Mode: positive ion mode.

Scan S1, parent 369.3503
95.085 89 C7H11+
109.101 100 C8H13+
135.117 159 C10H15+
147.117 216 C11H15+
149.132 84 C11H17+
161.132 217 C12H17+
175.148 100 C13H19+
243.210 85 C18H27+
259.242 81 C19H31+
369.351 999 C27H45+ (precursor)
Assignment: Composition C27H45+; not identified further. Likely class: Steroids and steroid derivatives. RT = 1643 s

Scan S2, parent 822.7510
95.085 163 C7H11+
109.101 97 C8H13+
123.117 85 C9H15+
211.206 103 C14H27O+
239.237 102 C16H31O+
265.252 127 C18H33O+
523.472 825 C33H63O4+
549.487 999 C35H65O4+
551.503 117 C35H67O4+
577.518 667 C37H69O4+
Assignment: Lipid: TG 48:1 (C51H96O6, [M+NH4]+). RT = 1648 s

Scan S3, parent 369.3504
95.085 84 C7H11+
109.101 107 C8H13+
135.117 149 C10H15+
147.117 206 C11H15+
149.132 85 C11H17+
161.132 212 C12H17+
175.148 89 C13H19+
243.211 87 C18H27+
259.242 82 C19H31+
369.352 999 C27H45+ (precursor)
Assignment: Composition C27H45+; not identified further. Likely class: Steroids and steroid derivatives. RT = 1652 s

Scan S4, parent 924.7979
91.054 361 C7H7+
95.085 458 C7H11+
133.101 329 C10H13+
203.180 394 C15H23+
339.289 379 C21H39O3+
341.304 286 C21H41O3+
577.518 999 C37H69O4+
603.534 919 C39H71O4+
605.549 326 C39H73O4+
625.519 415 C41H69O4+
Assignment: [M+NH4]+ of TG 56:6, C59H102O6 (rule-based lipid annotation). RT = 1653 s

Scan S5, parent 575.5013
95.085 565 C7H11+
97.101 142 C7H13+
109.101 388 C8H13+
121.101 195 C9H13+
123.117 259 C9H15+
135.117 183 C10H15+
137.133 151 C10H17+
239.237 129 C16H31O+
263.237 227 C18H31O+
575.504 999 C37H67O4+ (precursor)
Assignment: Composition C37H67O4+; not identified further. Likely class: Glycerolipids. RT = 1654 s

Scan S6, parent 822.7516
95.085 150 C7H11+
109.101 122 C8H13+
123.117 87 C9H15+
211.205 87 C14H27O+
239.237 104 C16H31O+
265.252 102 C18H33O+
523.472 822 C33H63O4+
549.487 999 C35H65O4+
551.503 206 C35H67O4+
577.518 619 C37H69O4+
Assignment: Lipid: TG 48:1 (C51H96O6, [M+NH4]+). RT = 1656 s

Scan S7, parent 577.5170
95.085 779 C7H11+
97.101 318 C7H13+
109.101 548 C8H13+
121.101 316 C9H13+
123.117 296 C9H15+
135.117 330 C10H15+
149.133 163 C11H17+
239.237 176 C16H31O+
265.253 257 C18H33O+
577.518 999 C37H69O4+ (precursor)
Assignment: Composition C37H69O4+; not identified further. Likely class: Glycerolipids. RT = 1656 s

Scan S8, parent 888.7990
95.085 157 C7H11+
109.101 103 C8H13+
121.101 97 C9H13+
123.117 77 C9H15+
135.117 101 C10H15+
265.252 170 C18H33O+
589.519 999 C38H69O4+
591.535 365 C38H71O4+
601.519 334 C39H69O4+
603.534 347 C39H71O4+
Assignment: triacylglycerol; TG 53:3; C56H102O6; [M+NH4]+. Only the total of carbons and double bonds is known. RT = 1663 s

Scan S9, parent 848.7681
95.085 202 C7H11+
109.101 160 C8H13+
123.117 99 C9H15+
239.237 133 C16H31O+
313.274 192 C19H37O3+
549.487 543 C35H65O4+
551.503 675 C35H67O4+
575.503 999 C37H67O4+
577.518 394 C37H69O4+
603.535 108 C39H71O4+
Assignment: Level 3: TG 50:2 | C53H98O6 | [M+NH4]+. RT = 1665 s

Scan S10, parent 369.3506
109.101 63 C8H13+
135.117 114 C10H15+
147.117 149 C11H15+
149.133 62 C11H17+
161.133 149 C12H17+
175.148 71 C13H19+
215.180 58 C16H23+
243.211 67 C18H27+
259.242 60 C19H31+
369.352 999 C27H45+ (precursor)
Assignment: Composition C27H45+; not identified further. Likely class: Steroids and steroid derivatives. RT = 1669 s

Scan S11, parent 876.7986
95.085 104 C7H11+
97.101 48 C7H13+
109.101 79 C8H13+
121.101 47 C9H13+
135.117 62 C10H15+
239.237 48 C16H31O+
247.242 54 C18H31+
265.252 153 C18H33O+
577.518 999 C37H69O4+
603.534 516 C39H71O4+
Assignment: triacylglycerol; TG 52:2; C55H102O6; [M+NH4]+. RT = 1674 s

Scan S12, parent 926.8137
95.085 215 C7H11+
119.085 208 C9H11+
133.101 205 C10H13+
203.179 377 C15H23+
269.226 172 C20H29+
339.289 341 C21H39O3+
341.306 325 C21H41O3+
605.550 999 C39H73O4+
625.518 228 C41H69O4+
627.534 199 C41H71O4+
Assignment: Level 3: TG 56:5 | C59H104O6 | [M+NH4]+. RT = 1676 s

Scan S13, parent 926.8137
287.217 87
603.561 68
605.535 999 C38H71NO4+•
625.526 228
627.517 222
909.734 484
Assignment: Composition C59H108NO6+; not identified further. Likely class: Glycerolipids. RT = 1677 s

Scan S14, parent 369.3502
109.101 108 C8H13+
135.117 162 C10H15+
147.117 222 C11H15+
149.133 87 C11H17+
161.133 215 C12H17+
175.148 97 C13H19+
215.180 80 C16H23+
243.211 86 C18H27+
259.242 82 C19H31+
369.352 999 C27H45+ (precursor)
Assignment: Composition C27H45+; not identified further. Likely class: Steroids and steroid derivatives. RT = 1679 s

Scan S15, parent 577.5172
95.085 409 C7H11+
97.101 182 C7H13+
109.101 296 C8H13+
121.101 167 C9H13+
123.117 155 C9H15+
135.117 184 C10H15+
239.237 135 C16H31O+
247.242 97 C18H31+
265.253 202 C18H33O+
577.519 999 C37H69O4+ (precursor)
Assignment: Composition C37H69O4+; not identified further. Likely class: Glycerolipids. RT = 1680 s

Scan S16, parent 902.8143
577.513 63
601.659 398
603.534 999 C39H71O4+
605.479 297 C37H65O6+
629.552 78 C41H73O4+
867.787 42
885.746 305
Assignment: [M+NH4]+ of TG 54:3, C57H104O6 (rule-based lipid annotation). RT = 1688 s

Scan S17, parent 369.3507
109.101 108 C8H13+
135.117 161 C10H15+
147.117 216 C11H15+
149.132 91 C11H17+
161.132 216 C12H17+
175.148 93 C13H19+
215.179 86 C16H23+
243.210 80 C18H27+
259.242 85 C19H31+
369.352 999 C27H45+ (precursor)
Assignment: Composition C27H45+; not identified further. Likely class: Steroids and steroid derivatives. RT = 1688 s

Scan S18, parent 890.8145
95.085 93 C7H11+
97.101 68 C7H13+
109.101 83 C8H13+
135.118 46 C10H15+
149.132 44 C11H17+
265.252 180 C18H33O+
285.956 43
591.535 999 C38H71O4+
603.534 405 C39H71O4+
713.505 43
Assignment: [M+NH4]+ of TG 53:2, C56H104O6 (rule-based lipid annotation). RT = 1690 s

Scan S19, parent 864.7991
95.085 177 C7H11+
97.101 87 C7H13+
109.101 82 C8H13+
239.237 96 C16H31O+
265.252 84 C18H33O+
377.056 71
563.507 62
565.519 927 C36H69O4+
577.518 839 C37H69O4+
591.535 999 C38H71O4+
Assignment: Level 3: TG 51:1 | C54H102O6 | [M+NH4]+. RT = 1690 s

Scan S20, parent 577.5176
95.085 634 C7H11+
97.101 263 C7H13+
109.101 457 C8H13+
121.101 264 C9H13+
123.117 223 C9H15+
135.117 278 C10H15+
149.132 147 C11H17+
239.237 156 C16H31O+
265.252 228 C18H33O+
577.518 999 C37H69O4+ (precursor)
Assignment: Composition C37H69O4+; not identified further. Likely class: Glycerolipids. RT = 1690 s

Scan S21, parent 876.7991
95.085 120 C7H11+
97.101 79 C7H13+
109.100 93 C8H13+
121.100 51
135.117 61 C10H15+
265.252 142 C18H33O+
575.502 95 C37H67O4+
577.519 999 C37H69O4+
579.533 129 C37H71O4+
603.534 572 C39H71O4+
Assignment: Level 3: TG 52:2 | C55H102O6 | [M+NH4]+. RT = 1691 s

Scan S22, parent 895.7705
264.269 97
591.536 187 C38H71O4+
592.539 67
603.535 97 C39H71O4+
604.539 37
613.517 199
614.521 71
625.517 113 C39H70NaO4+
626.521 43
895.772 999 C56H104NaO6+ (precursor)
Assignment: C56H104NaO6+; most likely C56H104O6 as [M+Na]+. No structure assigned. Likely class: Glycerolipids. RT = 1696 s

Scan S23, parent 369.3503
109.101 66 C8H13+
135.117 106 C10H15+
147.117 144 C11H15+
149.132 65 C11H17+
161.133 147 C12H17+
175.148 71 C13H19+
215.180 55 C16H23+
243.211 65 C18H27+
259.242 60 C19H31+
369.352 999 C27H45+ (precursor)
Assignment: Composition C27H45+; not identified further. Likely class: Steroids and steroid derivatives. RT = 1697 s

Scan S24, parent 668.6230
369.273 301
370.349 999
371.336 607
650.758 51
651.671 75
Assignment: No confident match or formula. RT = 1699 s

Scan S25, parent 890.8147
95.085 140 C7H11+
121.100 80
163.148 69 C12H19+
247.239 82
265.253 204 C18H33O+
577.515 78
589.510 85
591.534 999 C38H71O4+
603.535 535 C39H71O4+
617.544 97
Assignment: triacylglycerol; TG 53:2; C56H104O6; [M+NH4]+. RT = 1699 s

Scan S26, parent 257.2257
95.085 44 C7H11+
109.101 51 C8H13+
121.101 40 C9H13+
135.117 86 C10H15+
147.117 119 C11H15+
149.132 76 C11H17+
161.132 134 C12H17+
175.148 105 C13H19+
201.164 54 C15H21+
257.226 999 C19H29+ (precursor)
Assignment: Composition C19H29+; not identified further. Likely class: Steroids and steroid derivatives. RT = 1703 s.
Candidates, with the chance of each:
- Androstane-3,17-diol, CC12CCC3C(CCC4CC(O)CCC43C)C1CCC2O as [M+H-2H2O]+: 13%
- CC12CCCC1C1CC=C3CC(O)CCC3(C)C1CC2 as [M+H-H2O]+: 9%
- CC12CCCC=C1CCC1C2CCC2(C)C(O)CCC12 as [M+H-H2O]+: 9%
- none of these: 69%

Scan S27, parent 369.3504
109.101 64 C8H13+
135.117 109 C10H15+
147.117 147 C11H15+
149.132 58 C11H17+
161.132 145 C12H17+
175.148 63 C13H19+
215.179 51 C16H23+
243.211 61 C18H27+
259.242 56 C19H31+
369.352 999 C27H45+ (precursor)
Assignment: Composition C27H45+; not identified further. Likely class: Steroids and steroid derivatives. RT = 1708 s

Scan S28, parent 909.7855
101.089 65
603.535 105
604.538 37
605.550 205
606.554 71
625.516 127 C39H70NaO4+
626.520 46
627.531 211 C39H72NaO4+
628.536 71
909.787 999 C57H106NaO6+ (precursor)
Assignment: C57H106NaO6+; most likely C57H106O6 as [M+Na]+. No structure assigned. Likely class: Glycerolipids. RT = 1712 s

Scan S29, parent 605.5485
95.085 352 C7H11+
97.101 198 C7H13+
109.101 264 C8H13+
111.117 113 C8H15+
121.101 158 C9H13+
123.117 144 C9H15+
135.117 165 C10H15+
247.242 93 C18H31+
265.253 200 C18H33O+
605.551 999 C39H73O4+ (precursor)
Assignment: Composition C39H73O4+; not identified further. Likely class: Glycerolipids. RT = 1715 s

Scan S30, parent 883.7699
577.520 130 C37H69O4+
578.523 45
579.535 131
599.501 132 C37H68NaO4+
601.517 109
605.551 129 C39H73O4+
606.554 50
627.532 125 C39H72NaO4+
628.536 46
883.773 999 C55H104NaO6+ (precursor)
Assignment: C55H104NaO6+; most likely C55H104O6 as [M+Na]+. No structure assigned. Likely class: Glycerolipids. RT = 1717 s

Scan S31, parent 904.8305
95.085 102 C7H11+
97.101 67 C7H13+
109.101 64 C8H13+
121.102 66 C9H13+
135.117 77 C10H15+
265.252 191 C18H33O+
267.266 57
603.534 632 C39H71O4+
605.551 999 C39H73O4+
607.567 57 C39H75O4+
Assignment: Lipid: TG 54:2 (C57H106O6, [M+NH4]+). RT = 1718 s

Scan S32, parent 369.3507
109.101 64 C8H13+
135.117 108 C10H15+
147.117 136 C11H15+
149.132 66 C11H17+
161.132 150 C12H17+
175.148 75 C13H19+
215.179 57 C16H23+
243.211 59 C18H27+
259.242 57 C19H31+
369.352 999 C27H45+ (precursor)
Assignment: Composition C27H45+; not identified further. RT = 1719 s

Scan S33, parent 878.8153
95.085 122 C7H11+
97.101 82 C7H13+
109.101 125 C8H13+
123.116 63 C9H15+
168.912 70
265.252 165 C18H33O+
577.519 898 C37H69O4+
579.534 999 C37H71O4+
605.551 888 C39H73O4+
873.260 61
Assignment: triacylglycerol; TG 52:1; C55H104O6; [M+NH4]+. Sum composition; the individual chains are not resolved. RT = 1720 s

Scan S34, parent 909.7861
101.089 64
603.535 125 C39H71O4+
604.539 40
605.551 143 C39H73O4+
606.554 42
625.517 152 C39H70NaO4+
626.521 49
627.532 152
628.536 50
909.788 999 C57H106NaO6+ (precursor)
Assignment: C57H106NaO6+; most likely C57H106O6 as [M+Na]+. No structure assigned. Likely class: Glycerolipids. RT = 1722 s

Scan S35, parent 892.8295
95.085 176 C7H11+
97.101 98 C7H13+
109.101 127 C8H13+
116.955 86
123.116 102
265.252 132 C18H33O+
591.534 999 C38H71O4+
593.550 923 C38H73O4+
605.549 930 C39H73O4+
619.571 97
Assignment: Level 3: TG 53:1 | C56H106O6 | [M+NH4]+. RT = 1723 s

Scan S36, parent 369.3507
109.101 65 C8H13+
135.117 107 C10H15+
147.117 145 C11H15+
149.132 58 C11H17+
161.132 147 C12H17+
175.148 70 C13H19+
215.179 57 C16H23+
243.211 61 C18H27+
259.242 61 C19H31+
369.352 999 C27H45+ (precursor)
Assignment: Composition C27H45+; not identified further. Likely class: Steroids and steroid derivatives. RT = 1729 s

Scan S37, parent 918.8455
95.085 110 C7H11+
135.116 96 C10H15+
265.252 199 C18H33O+
301.240 98
591.532 140 C38H71O4+
603.531 274
605.549 275 C39H73O4+
617.550 303 C40H73O4+
619.566 999 C40H75O4+
631.566 154 C41H75O4+
Assignment: [M+NH4]+ of TG 55:2, C58H108O6 (rule-based lipid annotation). RT = 1731 s

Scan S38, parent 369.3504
109.101 62 C8H13+
135.117 109 C10H15+
147.117 138 C11H15+
149.133 65 C11H17+
161.133 149 C12H17+
175.148 73 C13H19+
215.180 58 C16H23+
243.211 62 C18H27+
259.242 57 C19H31+
369.352 999 C27H45+ (precursor)
Assignment: Composition C27H45+; not identified further. Likely class: Steroids and steroid derivatives. RT = 1740 s

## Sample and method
Sample origin: Homo sapiens
Material: plasma
Method: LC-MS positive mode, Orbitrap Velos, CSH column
Extract: modified Folch chloroform/methanol
Data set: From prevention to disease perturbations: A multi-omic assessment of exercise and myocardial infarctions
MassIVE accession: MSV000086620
